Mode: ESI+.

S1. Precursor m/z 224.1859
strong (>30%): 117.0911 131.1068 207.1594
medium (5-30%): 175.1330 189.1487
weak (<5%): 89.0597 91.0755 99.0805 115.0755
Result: Ion C10H26NO4+, likely [M+NH4]+ of C10H22O4; structure open. Likely class: Organooxygen compounds. (p = 0.99). RT = 273 s.
Possible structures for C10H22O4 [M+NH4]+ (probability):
- 0.08 COCC(C)OCC(C)OCC(C)O
- 0.07 3-[3-(3-methoxypropoxy)propoxy]propan-1-ol, COCCCOCCCOCCCO
- 0.07 1-[1-(2-methoxypropoxy)propan-2-yloxy]propan-2-ol, COC(C)COCC(C)OCC(C)O
- 0.03 1-[2-(2-methoxypropoxy)propoxy]propan-2-ol, COC(C)COC(C)COCC(C)O
- 0.75 not listed
Peak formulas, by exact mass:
- 207.1594 C10H23O4+ (loss of NH3)
- 189.1487 C10H21O3+ (loss of H2O + NH3)
- 175.1330 C9H19O3+ (loss of CH7NO)
- 131.1068 C7H15O2+ (loss of C3H11NO2)
- 117.0911 C6H13O2+

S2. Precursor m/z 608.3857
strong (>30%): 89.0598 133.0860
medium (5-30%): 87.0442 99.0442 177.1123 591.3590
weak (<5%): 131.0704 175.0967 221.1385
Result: Formula C26H54O14, ion [M+NH4]+. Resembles HO-PEG13-OH (OCCOCCOCCOCCOCCOCCOCCOCCOCCOCCOCCOCCOCCO) but not peak for peak; possibly an isomer. RT = 274 s.
Peak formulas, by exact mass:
- 221.1385 C10H21O5+
- 177.1123 C8H17O4+
- 133.0860 C6H13O3+
- 89.0598 C4H9O2+
- 87.0442 C4H7O2+

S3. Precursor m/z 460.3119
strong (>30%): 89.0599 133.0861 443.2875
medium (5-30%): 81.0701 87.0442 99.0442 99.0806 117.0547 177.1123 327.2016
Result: Ion C20H46NO10+, likely [M+NH4]+ of C20H42O10; structure open. Likely class: Organooxygen compounds. (p = 0.97). RT = 274 s.
Peak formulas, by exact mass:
- 327.2016 C14H31O8+
- 177.1123 C8H17O4+
- 133.0861 C6H13O3+
- 117.0547 C5H9O3+
- 99.0806 C6H11O+
- 99.0442 C5H7O2+
- 89.0599 C4H9O2+
- 87.0442 C4H7O2+
- 81.0701 C6H9+

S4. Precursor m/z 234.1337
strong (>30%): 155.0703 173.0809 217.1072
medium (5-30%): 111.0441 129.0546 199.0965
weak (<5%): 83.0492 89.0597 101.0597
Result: The ion is C10H20NO5+. (p = 1.00). RT = 275 s.
Peak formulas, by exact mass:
- 217.1072 C10H17O5+ (loss of NH3)
- 199.0965 C10H15O4+ (loss of H2O + NH3)
- 173.0809 C8H13O4+ (loss of C2H7NO)
- 155.0703 C8H11O3+ (loss of C2H9NO2)
- 129.0546 C6H9O3+
- 111.0441 C6H7O2+
- 101.0597 C5H9O2+

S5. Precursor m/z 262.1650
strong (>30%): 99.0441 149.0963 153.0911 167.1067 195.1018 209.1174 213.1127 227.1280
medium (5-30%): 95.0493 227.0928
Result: Ion C12H24NO5+, likely [M+NH4]+ of C12H20O5; structure open. (p = 0.99). RT = 276 s.
Peak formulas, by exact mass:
- 227.1280 C12H19O4+ (loss of H2O + NH3)
- 213.1127 C11H17O4+ (loss of CH7NO)
- 209.1174 C12H17O3+ (loss of 2 H2O + NH3)
- 195.1018 C11H15O3+ (loss of CH9NO2)
- 167.1067 C10H15O2+ (loss of C2H9NO3)
- 153.0911 C9H13O2+
- 149.0963 C10H13O+
- 99.0441 C5H7O2+
- 95.0493 C6H7O+

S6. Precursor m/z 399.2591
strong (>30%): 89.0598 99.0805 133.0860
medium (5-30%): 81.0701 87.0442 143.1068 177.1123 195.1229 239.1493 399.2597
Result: The ion is C18H39O9+. Likely class: Organooxygen compounds. (p = 1.00). RT = 279 s.
Peak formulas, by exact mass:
- 399.2597 C18H39O9+ (precursor)
- 239.1493 C10H23O6+
- 195.1229 C8H19O5+
- 177.1123 C8H17O4+
- 143.1068 C8H15O2+
- 133.0860 C6H13O3+
- 99.0805 C6H11O+
- 89.0598 C4H9O2+
- 87.0442 C4H7O2+
- 81.0701 C6H9+

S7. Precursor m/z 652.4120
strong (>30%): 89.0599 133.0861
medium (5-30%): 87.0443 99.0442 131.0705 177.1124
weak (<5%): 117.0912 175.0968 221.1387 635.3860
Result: Level 3: C28H58O15 | [M+NH4]+ | HO-PEG14-OH or isomer | OCCOCCOCCOCCOCCOCCOCCOCCOCCOCCOCCOCCOCCOCCO. RT = 282 s.
Peak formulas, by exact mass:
- 635.3860 C28H59O15+ (loss of NH3)
- 221.1387 C10H21O5+
- 177.1124 C8H17O4+
- 175.0968 C8H15O4+
- 133.0861 C6H13O3+
- 131.0705 C6H11O3+
- 117.0912 C6H13O2+
- 89.0599 C4H9O2+
- 87.0443 C4H7O2+

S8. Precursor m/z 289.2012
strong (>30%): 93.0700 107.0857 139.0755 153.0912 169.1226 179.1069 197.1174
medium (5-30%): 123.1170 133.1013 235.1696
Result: The ion is C15H29O5+. (p = 0.94). RT = 283 s.
Peak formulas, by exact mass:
- 235.1696 C15H23O2+ (loss of 3 H2O)
- 169.1226 C10H17O2+
- 153.0912 C9H13O2+
- 139.0755 C8H11O2+
- 133.1013 C10H13+
- 123.1170 C9H15+
- 107.0857 C8H11+
- 93.0700 C7H9+

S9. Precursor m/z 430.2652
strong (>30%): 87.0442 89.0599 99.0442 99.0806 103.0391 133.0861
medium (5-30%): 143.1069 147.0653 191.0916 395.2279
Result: Ion C18H40NO10+, likely [M+NH4]+ of C18H36O10; structure open. (p = 0.93). RT = 284 s.
Peak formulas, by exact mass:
- 395.2279 C18H35O9+ (loss of H2O + NH3)
- 191.0916 C8H15O5+
- 147.0653 C6H11O4+
- 143.1069 C8H15O2+
- 133.0861 C6H13O3+
- 103.0391 C4H7O3+
- 99.0806 C6H11O+
- 99.0442 C5H7O2+
- 89.0599 C4H9O2+
- 87.0442 C4H7O2+

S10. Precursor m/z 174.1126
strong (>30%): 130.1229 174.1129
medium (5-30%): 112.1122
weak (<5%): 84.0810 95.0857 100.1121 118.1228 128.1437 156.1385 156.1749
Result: The ion is C8H16NO3+. May be an in-source fragment. (p = 0.99). RT = 287 s.
Peak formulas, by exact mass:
- 174.1129 C8H16NO3+ (precursor)
- 130.1229 C7H16NO+ (loss of CO2)
- 118.1228 C6H16NO+ (loss of C2O2)
- 112.1122 C7H14N+ (loss of CH2O3)
- 100.1121 C6H14N+ (loss of C2H2O3)
- 95.0857 C7H11+ (loss of CH5NO3)
- 84.0810 C5H10N+ (loss of C3H6O3)

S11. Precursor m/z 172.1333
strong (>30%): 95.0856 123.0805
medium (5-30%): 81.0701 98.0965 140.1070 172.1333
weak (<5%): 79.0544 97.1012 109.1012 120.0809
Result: The ion is C9H18NO2+. (p = 0.97). RT = 290 s.
Peak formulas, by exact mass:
- 172.1333 C9H18NO2+ (precursor)
- 140.1070 C8H14NO+ (loss of CH4O)
- 123.0805 C8H11O+ (loss of CH7NO)
- 120.0809 C8H10N+ (loss of CH8O2)
- 98.0965 C6H12N+ (loss of C3H6O2)
- 95.0856 C7H11+ (loss of C2H7NO2)
- 81.0701 C6H9+ (loss of C3H9NO2)
- 79.0544 C6H7+ (loss of C3H11NO2)

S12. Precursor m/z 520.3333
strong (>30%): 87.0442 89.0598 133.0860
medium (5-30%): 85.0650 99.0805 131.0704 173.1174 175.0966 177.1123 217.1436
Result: [M+NH4]+ of C22H46O12. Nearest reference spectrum undecaethylene glycol, OCCOCCOCCOCCOCCOCCOCCOCCOCCOCCOCCO; the fit is partial, so an isomer is as likely. Class: Organic oxygen compounds > Organooxygen compounds. RT = 291 s.
Peak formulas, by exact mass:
- 177.1123 C8H17O4+
- 175.0966 C8H15O4+
- 133.0860 C6H13O3+
- 131.0704 C6H11O3+
- 89.0598 C4H9O2+
- 87.0442 C4H7O2+

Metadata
Source given for the study: environmental samples
Acquired on: Q Exactive
Preparation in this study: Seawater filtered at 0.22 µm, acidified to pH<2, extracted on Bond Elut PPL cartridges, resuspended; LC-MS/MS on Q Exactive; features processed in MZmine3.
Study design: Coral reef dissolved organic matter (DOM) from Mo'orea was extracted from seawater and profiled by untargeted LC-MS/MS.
Setting: coral reef, Mo'orea
Material: seawater DOM (PPL extract)
Method: Q Exactive LC-MS/MS, PPL extract
Title: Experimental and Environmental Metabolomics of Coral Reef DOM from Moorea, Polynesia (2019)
